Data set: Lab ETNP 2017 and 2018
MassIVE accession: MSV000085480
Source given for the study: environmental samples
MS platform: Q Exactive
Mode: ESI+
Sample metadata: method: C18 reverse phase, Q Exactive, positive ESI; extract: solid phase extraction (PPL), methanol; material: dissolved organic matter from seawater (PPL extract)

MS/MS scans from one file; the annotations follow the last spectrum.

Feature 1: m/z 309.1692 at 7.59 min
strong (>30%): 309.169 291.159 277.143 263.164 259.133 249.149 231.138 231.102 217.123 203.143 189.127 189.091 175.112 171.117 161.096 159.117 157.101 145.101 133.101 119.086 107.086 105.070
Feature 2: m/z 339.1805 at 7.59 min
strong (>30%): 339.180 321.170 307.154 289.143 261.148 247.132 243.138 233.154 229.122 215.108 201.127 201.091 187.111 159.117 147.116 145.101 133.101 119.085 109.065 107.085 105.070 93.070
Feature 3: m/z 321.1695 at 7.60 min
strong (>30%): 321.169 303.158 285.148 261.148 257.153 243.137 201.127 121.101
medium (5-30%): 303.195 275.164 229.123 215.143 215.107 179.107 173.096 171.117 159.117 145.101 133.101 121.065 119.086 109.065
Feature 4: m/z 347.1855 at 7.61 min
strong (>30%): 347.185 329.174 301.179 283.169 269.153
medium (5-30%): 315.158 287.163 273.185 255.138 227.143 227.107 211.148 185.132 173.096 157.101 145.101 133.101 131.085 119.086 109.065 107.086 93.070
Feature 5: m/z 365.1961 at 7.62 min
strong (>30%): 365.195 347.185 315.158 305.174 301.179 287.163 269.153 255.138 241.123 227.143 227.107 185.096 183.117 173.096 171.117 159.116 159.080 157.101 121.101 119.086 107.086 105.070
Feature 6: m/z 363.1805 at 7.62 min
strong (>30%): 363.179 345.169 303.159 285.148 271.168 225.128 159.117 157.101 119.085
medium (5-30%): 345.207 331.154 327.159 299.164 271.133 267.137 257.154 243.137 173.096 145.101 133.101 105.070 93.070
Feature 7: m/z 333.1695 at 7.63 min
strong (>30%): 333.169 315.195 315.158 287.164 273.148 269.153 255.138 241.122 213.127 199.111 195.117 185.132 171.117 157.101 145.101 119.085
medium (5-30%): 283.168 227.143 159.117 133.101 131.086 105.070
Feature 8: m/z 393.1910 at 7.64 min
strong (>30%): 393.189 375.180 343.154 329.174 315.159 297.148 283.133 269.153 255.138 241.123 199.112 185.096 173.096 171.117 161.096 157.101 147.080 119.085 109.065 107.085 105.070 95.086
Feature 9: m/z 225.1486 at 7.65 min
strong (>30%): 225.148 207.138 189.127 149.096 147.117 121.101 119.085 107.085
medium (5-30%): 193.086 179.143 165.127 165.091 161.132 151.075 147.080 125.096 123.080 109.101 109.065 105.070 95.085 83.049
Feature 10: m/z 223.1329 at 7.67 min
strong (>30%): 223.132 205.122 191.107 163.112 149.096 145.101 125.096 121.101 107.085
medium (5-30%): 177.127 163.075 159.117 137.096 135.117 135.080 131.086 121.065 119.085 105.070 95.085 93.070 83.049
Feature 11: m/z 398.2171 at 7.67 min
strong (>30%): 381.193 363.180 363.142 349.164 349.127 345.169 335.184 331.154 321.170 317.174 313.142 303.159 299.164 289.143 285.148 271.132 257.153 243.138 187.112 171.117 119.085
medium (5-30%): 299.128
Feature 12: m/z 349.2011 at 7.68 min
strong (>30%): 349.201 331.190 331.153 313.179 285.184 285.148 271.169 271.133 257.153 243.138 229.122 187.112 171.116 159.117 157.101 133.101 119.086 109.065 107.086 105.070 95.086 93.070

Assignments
1 (309.1692): The ion is C17H25O5+.
Assigned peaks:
- 309.169: C17H25O5+ (precursor)
- 291.159: C17H23O4+ (H2O lost)
- 277.143: C16H21O4+ (CH4O lost)
- 263.164: C16H23O3+ (CH2O2 lost)
- 259.133: C16H19O3+ (CH6O2 lost)
- 249.149: C15H21O3+ (C2H4O2 lost)
- 231.138: C15H19O2+ (C2H6O3 lost)
- 231.102: C14H15O3+ (C3H10O2 lost)
- 217.123: C14H17O2+ (C3H8O3 lost)
- 203.143: C14H19O+ (C3H6O4 lost)
- 189.127: C13H17O+ (C4H8O4 lost)
- 189.091: C12H13O2+ (C5H12O3 lost)
- 175.112: C12H15O+ (C5H10O4 lost)
- 171.117: C13H15+ (C4H10O5 lost)
- 161.096: C11H13O+ (C6H12O4 lost)
- 159.117: C12H15+ (C5H10O5 lost)
- 119.086: C9H11+ (C8H14O5 lost)
- 107.086: C8H11+
- 105.070: C8H9+
2 (339.1805): The ion is C18H27O6+.
Assigned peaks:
- 339.180: C18H27O6+ (precursor)
- 321.170: C18H25O5+ (H2O lost)
- 307.154: C17H23O5+ (CH4O lost)
- 289.143: C17H21O4+ (CH6O2 lost)
- 261.148: C16H21O3+ (C2H6O3 lost)
- 247.132: C15H19O3+ (C3H8O3 lost)
- 243.138: C16H19O2+ (C2H8O4 lost)
- 233.154: C15H21O2+ (C3H6O4 lost)
- 229.122: C15H17O2+ (C3H10O4 lost)
- 201.127: C14H17O+ (C4H10O5 lost)
- 187.111: C13H15O+ (C5H12O5 lost)
- 159.117: C12H15+ (C6H12O6 lost)
- 147.116: C11H15+ (C7H12O6 lost)
- 119.085: C9H11+
- 109.065: C7H9O+
- 107.085: C8H11+
- 105.070: C8H9+
- 93.070: C7H9+
3 (321.1695): The ion is C18H25O5+.
Assigned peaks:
- 321.169: C18H25O5+ (precursor)
- 303.158: C18H23O4+ (H2O lost)
- 285.148: C18H21O3+ (2 H2O lost)
- 275.164: C17H23O3+ (CH2O2 lost)
- 261.148: C16H21O3+ (C2H4O2 lost)
- 257.153: C17H21O2+ (CH2O2 + H2O lost)
- 243.137: C16H19O2+ (C2H6O3 lost)
- 229.123: C15H17O2+ (C3H8O3 lost)
- 215.143: C15H19O+ (C3H6O4 lost)
- 215.107: C14H15O2+ (C4H10O3 lost)
- 201.127: C14H17O+ (C4H8O4 lost)
- 179.107: C11H15O2+ (C7H10O3 lost)
- 173.096: C12H13O+ (C6H12O4 lost)
- 171.117: C13H15+ (C5H10O5 lost)
- 159.117: C12H15+ (C6H10O5 lost)
- 121.101: C9H13+
- 121.065: C8H9O+
- 119.086: C9H11+
- 109.065: C7H9O+
4 (347.1855): The ion is C20H27O5+.
Assigned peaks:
- 347.185: C20H27O5+ (precursor)
- 329.174: C20H25O4+ (H2O lost)
- 315.158: C19H23O4+ (CH4O lost)
- 301.179: C19H25O3+ (CH2O2 lost)
- 287.163: C18H23O3+ (C2H4O2 lost)
- 283.169: C19H23O2+ (CH2O2 + H2O lost)
- 273.185: C18H25O2+ (C2H2O3 lost)
- 269.153: C18H21O2+ (C2H6O3 lost)
- 255.138: C17H19O2+ (C3H8O3 lost)
- 227.143: C16H19O+ (C4H8O4 lost)
- 227.107: C15H15O2+ (C5H12O3 lost)
- 211.148: C16H19+ (C4H8O5 lost)
- 185.132: C14H17+ (C6H10O5 lost)
- 173.096: C12H13O+ (C8H14O4 lost)
- 131.085: C10H11+
- 119.086: C9H11+
- 109.065: C7H9O+
- 107.086: C8H11+
- 93.070: C7H9+
5 (365.1961): The ion is C20H29O6+.
Assigned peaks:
- 365.195: C20H29O6+ (precursor)
- 347.185: C20H27O5+ (H2O lost)
- 315.158: C19H23O4+ (CH6O2 lost)
- 305.174: C18H25O4+ (C2H4O2 lost)
- 301.179: C19H25O3+ (CH2O2 + H2O lost)
- 287.163: C18H23O3+ (C2H6O3 lost)
- 269.153: C18H21O2+ (C2H8O4 lost)
- 255.138: C17H19O2+ (C3H10O4 lost)
- 227.143: C16H19O+ (C4H10O5 lost)
- 185.096: C13H13O+ (C7H16O5 lost)
- 183.117: C14H15+ (C6H14O6 lost)
- 173.096: C12H13O+ (C8H16O5 lost)
- 171.117: C13H15+ (C7H14O6 lost)
- 159.116: C12H15+
- 159.080: C11H11O+
- 121.101: C9H13+
- 119.086: C9H11+
- 107.086: C8H11+
- 105.070: C8H9+
6 (363.1805): The ion is C20H27O6+.
Assigned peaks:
- 363.179: C20H27O6+ (precursor)
- 345.169: C20H25O5+ (H2O lost)
- 331.154: C19H23O5+ (CH4O lost)
- 327.159: C20H23O4+ (2 H2O lost)
- 303.159: C18H23O4+ (C2H4O2 lost)
- 299.164: C19H23O3+ (CH2O2 + H2O lost)
- 285.148: C18H21O3+ (C2H6O3 lost)
- 271.133: C17H19O3+ (C3H8O3 lost)
- 267.137: C18H19O2+ (C2H8O4 lost)
- 257.154: C17H21O2+ (C3H6O4 lost)
- 225.128: C16H17O+ (C4H10O5 lost)
- 173.096: C12H13O+ (C8H14O5 lost)
- 159.117: C12H15+
- 119.085: C9H11+
- 105.070: C8H9+
- 93.070: C7H9+
7 (333.1695): The ion is C19H25O5+.
Assigned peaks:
- 333.169: C19H25O5+ (precursor)
- 315.158: C19H23O4+ (H2O lost)
- 287.164: C18H23O3+ (CH2O2 lost)
- 273.148: C17H21O3+ (C2H4O2 lost)
- 269.153: C18H21O2+ (CH2O2 + H2O lost)
- 255.138: C17H19O2+ (C2H6O3 lost)
- 241.122: C16H17O2+ (C3H8O3 lost)
- 227.143: C16H19O+ (C3H6O4 lost)
- 213.127: C15H17O+ (C4H8O4 lost)
- 199.111: C14H15O+ (C5H10O4 lost)
- 195.117: C15H15+ (C4H10O5 lost)
- 185.132: C14H17+ (C5H8O5 lost)
- 171.117: C13H15+ (C6H10O5 lost)
- 159.117: C12H15+ (C7H10O5 lost)
- 131.086: C10H11+
- 119.085: C9H11+
- 105.070: C8H9+
8 (393.1910): The ion is C21H29O7+.
Assigned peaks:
- 393.189: C21H29O7+ (precursor)
- 375.180: C21H27O6+ (H2O lost)
- 343.154: C20H23O5+ (CH6O2 lost)
- 329.174: C20H25O4+ (CH2O2 + H2O lost)
- 315.159: C19H23O4+ (C2H6O3 lost)
- 297.148: C19H21O3+ (C2H8O4 lost)
- 283.133: C18H19O3+ (C3H10O4 lost)
- 269.153: C18H21O2+ (C3H8O5 lost)
- 255.138: C17H19O2+ (C4H10O5 lost)
- 241.123: C16H17O2+ (C5H12O5 lost)
- 199.112: C14H15O+ (C7H14O6 lost)
- 185.096: C13H13O+
- 173.096: C12H13O+
- 171.117: C13H15+
- 161.096: C11H13O+
- 147.080: C10H11O+
- 119.085: C9H11+
- 109.065: C7H9O+
- 107.085: C8H11+
- 105.070: C8H9+
- 95.086: C7H11+
9 (225.1486): C13H21O3+; most likely C13H20O3 as [M+H]+. No structure assigned.
Assigned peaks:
- 225.148: C13H21O3+ (precursor)
- 207.138: C13H19O2+ (H2O lost)
- 189.127: C13H17O+ (2 H2O lost)
- 179.143: C12H19O+ (CH2O2 lost)
- 165.127: C11H17O+ (C2H4O2 lost)
- 165.091: C10H13O2+ (C3H8O lost)
- 161.132: C12H17+ (CH2O2 + H2O lost)
- 151.075: C9H11O2+ (C4H10O lost)
- 149.096: C10H13O+ (C3H8O2 lost)
- 147.117: C11H15+ (C2H6O3 lost)
- 147.080: C10H11O+ (C3H10O2 lost)
- 125.096: C8H13O+ (C5H8O2 lost)
- 123.080: C8H11O+ (C5H10O2 lost)
- 121.101: C9H13+ (C4H8O3 lost)
- 119.085: C9H11+ (C4H10O3 lost)
- 109.101: C8H13+ (C5H8O3 lost)
- 109.065: C7H9O+ (C6H12O2 lost)
- 107.085: C8H11+ (C5H10O3 lost)
- 105.070: C8H9+ (C5H12O3 lost)
- 95.085: C7H11+ (C6H10O3 lost)
- 83.049: C5H7O+ (C8H14O2 lost)
10 (223.1329): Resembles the [M+H]+ spectrum of Eremofortin B (CC(C)=C1CC2(C)C(=CC1=O)C1OC1C(O)C2C, m/z 249.1485); the precursor differs by -C2H2. Likely C13H18O3, observed as [M+H]+. Reads as C2H2 fewer. The link is tentative.
Assigned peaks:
- 223.132: C13H19O3+ (precursor)
- 205.122: C13H17O2+ (H2O lost)
- 191.107: C12H15O2+ (CH4O lost)
- 177.127: C12H17O+ (CH2O2 lost)
- 163.112: C11H15O+ (C2H4O2 lost)
- 163.075: C10H11O2+ (C3H8O lost)
- 159.117: C12H15+ (CH2O2 + H2O lost)
- 149.096: C10H13O+ (C3H6O2 lost)
- 137.096: C9H13O+ (C4H6O2 lost)
- 135.117: C10H15+ (C3H4O3 lost)
- 131.086: C10H11+ (C3H8O3 lost)
- 125.096: C8H13O+ (C5H6O2 lost)
- 121.101: C9H13+ (C4H6O3 lost)
- 121.065: C8H9O+ (C5H10O2 lost)
- 119.085: C9H11+ (C4H8O3 lost)
- 107.085: C8H11+ (C5H8O3 lost)
- 105.070: C8H9+ (C5H10O3 lost)
- 95.085: C7H11+ (C6H8O3 lost)
- 93.070: C7H9+ (C6H10O3 lost)
- 83.049: C5H7O+ (C8H12O2 lost)
11 (398.2171): The ion is C20H32NO7+.
Assigned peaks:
- 363.180: C20H27O6+ (H2O + NH3 lost)
- 349.164: C19H25O6+ (CH7NO lost)
- 345.169: C20H25O5+ (2 H2O + NH3 lost)
- 335.184: C19H27O5+ (CH5NO2 lost)
- 331.154: C19H23O5+ (CH9NO2 lost)
- 321.170: C18H25O5+ (C2H7NO2 lost)
- 317.174: C19H25O4+ (CH7NO3 lost)
- 313.142: C19H21O4+ (CH11NO3 lost)
- 303.159: C18H23O4+ (C2H9NO3 lost)
- 299.164: C19H23O3+ (CH9NO4 lost)
- 299.128: C18H19O4+ (C2H13NO3 lost)
- 289.143: C17H21O4+ (C3H11NO3 lost)
- 285.148: C18H21O3+ (C2H11NO4 lost)
- 271.132: C17H19O3+ (C3H13NO4 lost)
- 257.153: C17H21O2+ (C3H11NO5 lost)
- 187.112: C13H15O+
- 171.117: C13H15+
- 119.085: C9H11+
12 (349.2011): The ion is C20H29O5+.
Assigned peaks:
- 349.201: C20H29O5+ (precursor)
- 331.190: C20H27O4+ (H2O lost)
- 313.179: C20H25O3+ (2 H2O lost)
- 285.184: C19H25O2+ (CH2O2 + H2O lost)
- 285.148: C18H21O3+ (C2H8O2 lost)
- 271.169: C18H23O2+ (C2H6O3 lost)
- 271.133: C17H19O3+ (C3H10O2 lost)
- 257.153: C17H21O2+ (C3H8O3 lost)
- 243.138: C16H19O2+ (C4H10O3 lost)
- 229.122: C15H17O2+ (C5H12O3 lost)
- 187.112: C13H15O+ (C7H14O4 lost)
- 171.116: C13H15+ (C7H14O5 lost)
- 159.117: C12H15+ (C8H14O5 lost)
- 119.086: C9H11+
- 109.065: C7H9O+
- 107.086: C8H11+
- 105.070: C8H9+
- 95.086: C7H11+
- 93.070: C7H9+
